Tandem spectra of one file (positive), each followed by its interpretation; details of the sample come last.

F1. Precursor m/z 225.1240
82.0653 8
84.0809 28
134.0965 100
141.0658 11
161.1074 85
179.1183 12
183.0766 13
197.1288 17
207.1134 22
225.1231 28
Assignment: Ion formula C11H17N2O3+; adduct and structure open. Observed at 190 s.
Peaks: 82.0653: C5H8N+; 84.0809: C5H10N+; 134.0965: C9H12N+ (C2H5NO3 lost); 141.0658: C6H9N2O2+ (C5H8O lost); 161.1074: C10H13N2+ (CH2O2 + H2O lost); 179.1183: C10H15N2O+ (CH2O2 lost); 183.0766: C8H11N2O3+ (C3H6 lost); 197.1288: C10H17N2O2+ (CO lost); 207.1134: C11H15N2O2+ (H2O lost); 225.1231: precursor

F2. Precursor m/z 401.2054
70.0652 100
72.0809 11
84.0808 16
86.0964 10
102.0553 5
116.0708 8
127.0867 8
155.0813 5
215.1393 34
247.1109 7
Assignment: Ion C17H29N4O7+, likely [M+H]+ of C17H28N4O7; structure open. Observed at 189 s.
Peaks: 70.0652: C4H8N+; 72.0809: C4H10N+; 84.0808: C5H10N+; 86.0964: C5H12N+; 102.0553: C4H8NO2+; 116.0708: C5H10NO2+; 127.0867: C6H11N2O+; 155.0813: C7H11N2O2+; 215.1393: C10H19N2O3+

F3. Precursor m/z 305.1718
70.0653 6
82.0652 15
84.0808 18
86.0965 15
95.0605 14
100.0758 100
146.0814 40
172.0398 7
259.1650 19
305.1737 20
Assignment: Ion C13H25N2O6+, likely [M+H]+ of C13H24N2O6; structure open. Class: Carboxylic acids and derivatives. Observed at 191 s.
Peaks: 70.0653: C4H8N+; 82.0652: C5H8N+; 84.0808: C5H10N+; 86.0965: C5H12N+; 95.0605: C5H7N2+; 100.0758: C5H10NO+; 146.0814: C6H12NO3+; 259.1650: C12H23N2O4+ (CH2O2 lost); 305.1737: precursor

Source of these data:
Species: Mus musculus
Mass spectrometer: Q Exactive
Run details: method: Q Exactive; material: feces; strain: C57BL/6J
Project: Hyperglycemic Gut Antibiotic Resilience
Keywords: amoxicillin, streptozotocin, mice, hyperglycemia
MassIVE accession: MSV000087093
